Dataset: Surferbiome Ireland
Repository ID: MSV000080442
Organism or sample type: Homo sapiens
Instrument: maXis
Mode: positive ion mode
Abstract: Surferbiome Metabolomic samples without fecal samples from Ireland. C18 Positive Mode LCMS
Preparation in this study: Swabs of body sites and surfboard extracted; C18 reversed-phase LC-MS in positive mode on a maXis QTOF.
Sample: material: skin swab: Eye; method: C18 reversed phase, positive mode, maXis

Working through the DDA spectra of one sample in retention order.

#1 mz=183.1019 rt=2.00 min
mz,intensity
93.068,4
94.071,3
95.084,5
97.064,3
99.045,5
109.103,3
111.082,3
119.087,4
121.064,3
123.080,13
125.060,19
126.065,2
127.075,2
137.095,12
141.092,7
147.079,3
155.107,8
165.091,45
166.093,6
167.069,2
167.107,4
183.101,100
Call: Composition C10H15O3+; not identified further. Possibly formed in the source.
Peak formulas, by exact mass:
- 97.064: C6H9O+
- 99.045: C5H7O2+
- 121.064: C8H9O+
- 123.080: C8H11O+
- 125.060: C7H9O2+
- 127.075: C7H11O2+
- 137.095: C9H13O+
- 141.092: C8H13O2+
- 155.107: C9H15O2+
- 165.091: C10H13O2+
- 183.101: C10H15O3+ (precursor)

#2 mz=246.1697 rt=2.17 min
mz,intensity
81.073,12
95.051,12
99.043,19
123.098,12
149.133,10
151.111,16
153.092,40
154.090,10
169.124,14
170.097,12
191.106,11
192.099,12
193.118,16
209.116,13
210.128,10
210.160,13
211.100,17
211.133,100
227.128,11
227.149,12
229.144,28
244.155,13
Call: Composition C12H24NO4+; not identified further.
Peak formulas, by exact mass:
- 99.043: C5H7O2+
- 149.133: C11H17+
- 151.111: C10H15O+
- 153.092: C9H13O2+
- 211.133: C12H19O3+
- 229.144: C12H21O4+

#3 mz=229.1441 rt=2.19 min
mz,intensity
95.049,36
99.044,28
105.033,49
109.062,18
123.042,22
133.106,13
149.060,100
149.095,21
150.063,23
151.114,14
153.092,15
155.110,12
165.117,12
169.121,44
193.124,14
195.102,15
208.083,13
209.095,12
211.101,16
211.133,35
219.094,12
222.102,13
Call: Composition C12H21O4+; not identified further.
Peak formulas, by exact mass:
- 95.049: C6H7O+
- 99.044: C5H7O2+
- 105.033: C7H5O+
- 149.060: C9H9O2+
- 153.092: C9H13O2+
- 169.121: C10H17O2+
- 195.102: C11H15O3+
- 211.133: C12H19O3+

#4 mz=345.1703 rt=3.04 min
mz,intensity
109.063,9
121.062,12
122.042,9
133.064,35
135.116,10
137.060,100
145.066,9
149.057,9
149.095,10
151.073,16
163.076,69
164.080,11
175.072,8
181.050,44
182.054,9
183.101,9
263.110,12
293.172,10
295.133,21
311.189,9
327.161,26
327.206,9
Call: Composition C20H25O5+; not identified further.
Peak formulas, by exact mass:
- 133.064: C9H9O+
- 135.116: C10H15+
- 137.060: C8H9O2+
- 149.095: C10H13O+
- 163.076: C10H11O2+
- 181.050: C9H9O4+
- 183.101: C10H15O3+
- 295.133: C19H19O3+
- 327.161: C20H23O4+
Possible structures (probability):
- Secoisolariciresinol, COc1cc(CC(CO)C(CO)Cc2ccc(O)c(OC)c2)ccc1O as [M+H-H2O]+: 0.18
- 3,4-Divanillyltetrahydrofuran, COc1cc(CC2COCC2Cc2ccc(O)c(OC)c2)ccc1O as [M+H]+: 0.07
- C=CCC1CC2(C(C)Cc3ccc(OC)c(O)c3)OCOC2=CC1=O as [M+H]+: 0.04
- other: 0.71

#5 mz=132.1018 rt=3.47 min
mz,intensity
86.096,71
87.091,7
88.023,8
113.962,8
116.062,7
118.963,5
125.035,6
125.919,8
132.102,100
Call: Ion C6H14NO2+, likely [M+H]+ of C6H13NO2; structure open. Class: Carboxylic acids and derivatives.
Peak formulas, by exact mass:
- 86.096: C5H12N+
- 132.102: C6H14NO2+ (precursor)
Possible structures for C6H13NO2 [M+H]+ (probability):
- Isoleucine, CCC(C)C(N)C(=O)O: 0.13
- Leucine, CC(C)CC(N)C(=O)O: 0.05
- other: 0.82

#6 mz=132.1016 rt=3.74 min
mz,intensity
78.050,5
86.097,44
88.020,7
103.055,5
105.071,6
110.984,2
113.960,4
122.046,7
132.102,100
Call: Ion C6H14NO2+, likely [M+H]+ of C6H13NO2; structure open. Class: Carboxylic acids and derivatives.
Peak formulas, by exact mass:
- 86.097: C5H12N+
- 132.102: C6H14NO2+ (precursor)
Possible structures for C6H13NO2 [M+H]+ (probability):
- Isoleucine, CCC(C)C(N)C(=O)O: 0.13
- Leucine, CC(C)CC(N)C(=O)O: 0.05
- other: 0.82

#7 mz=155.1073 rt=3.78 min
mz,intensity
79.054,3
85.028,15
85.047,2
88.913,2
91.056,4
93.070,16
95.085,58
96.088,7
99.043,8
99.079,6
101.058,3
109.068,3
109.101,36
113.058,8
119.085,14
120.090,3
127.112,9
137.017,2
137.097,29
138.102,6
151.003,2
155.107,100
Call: Composition C9H15O2+; not identified further.
Peak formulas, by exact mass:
- 79.054: C6H7+
- 85.028: C4H5O2+
- 93.070: C7H9+
- 95.085: C7H11+
- 99.043: C5H7O2+
- 99.079: C6H11O+
- 109.101: C8H13+
- 119.085: C9H11+
- 127.112: C8H15O+
- 137.097: C9H13O+
- 155.107: C9H15O2+ (precursor)

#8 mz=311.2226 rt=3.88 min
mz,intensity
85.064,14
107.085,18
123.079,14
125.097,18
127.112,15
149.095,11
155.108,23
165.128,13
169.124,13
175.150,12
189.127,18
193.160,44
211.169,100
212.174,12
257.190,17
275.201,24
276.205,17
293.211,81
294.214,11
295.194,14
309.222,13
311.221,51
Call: Composition C18H31O4+; not identified further.
Peak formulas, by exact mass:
- 85.064: C5H9O+
- 107.085: C8H11+
- 125.097: C8H13O+
- 127.112: C8H15O+
- 165.128: C11H17O+
- 193.160: C13H21O+
- 211.169: C13H23O2+
- 257.190: C18H25O+
- 275.201: C18H27O2+
- 293.211: C18H29O3+
- 311.221: C18H31O4+ (precursor)

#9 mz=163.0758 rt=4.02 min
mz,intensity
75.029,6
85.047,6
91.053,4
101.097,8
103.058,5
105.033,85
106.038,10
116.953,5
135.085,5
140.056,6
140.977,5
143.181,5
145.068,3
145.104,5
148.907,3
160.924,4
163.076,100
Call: Ion C10H11O2+, likely [M+H]+ of C10H10O2; structure open.
Peak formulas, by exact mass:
- 105.033: C7H5O+
- 163.076: C10H11O2+ (precursor)
Possible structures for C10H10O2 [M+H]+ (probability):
- 1-cyclopenta-2,4-dien-1-ylidene-5-hydroxypent-3-en-2-one, O=C(C=CCO)C=C1C=CC=C1: 0.17
- 3-methyl-2,4-benzodioxepine, CC1OC=c2ccccc2=CO1: 0.17
- Benzoylacetone, CC(=O)CC(=O)c1ccccc1: 0.16
- Allyl benzoate, C=CCOC(=O)c1ccccc1: 0.09
- other: 0.41

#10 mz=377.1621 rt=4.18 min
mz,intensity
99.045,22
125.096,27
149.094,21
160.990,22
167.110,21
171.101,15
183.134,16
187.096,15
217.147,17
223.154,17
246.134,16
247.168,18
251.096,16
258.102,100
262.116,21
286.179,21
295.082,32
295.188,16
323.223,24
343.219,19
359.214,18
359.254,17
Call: No confident match or formula.

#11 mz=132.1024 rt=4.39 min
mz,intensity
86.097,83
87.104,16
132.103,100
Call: Ion C6H14NO2+, likely [M+H]+ of C6H13NO2; structure open. Class: Carboxylic acids and derivatives.
Peak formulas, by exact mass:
- 86.097: C5H12N+
- 132.103: C6H14NO2+ (precursor)
Possible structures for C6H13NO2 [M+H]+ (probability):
- Leucine, CC(C)CC(N)C(=O)O: 0.34
- Isoleucine, CCC(C)C(N)C(=O)O: 0.08
- other: 0.58

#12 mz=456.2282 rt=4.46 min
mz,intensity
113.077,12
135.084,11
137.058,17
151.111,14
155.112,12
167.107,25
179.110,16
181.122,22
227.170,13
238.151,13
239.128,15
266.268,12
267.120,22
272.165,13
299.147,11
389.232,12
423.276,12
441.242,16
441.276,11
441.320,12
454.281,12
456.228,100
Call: No annotation.
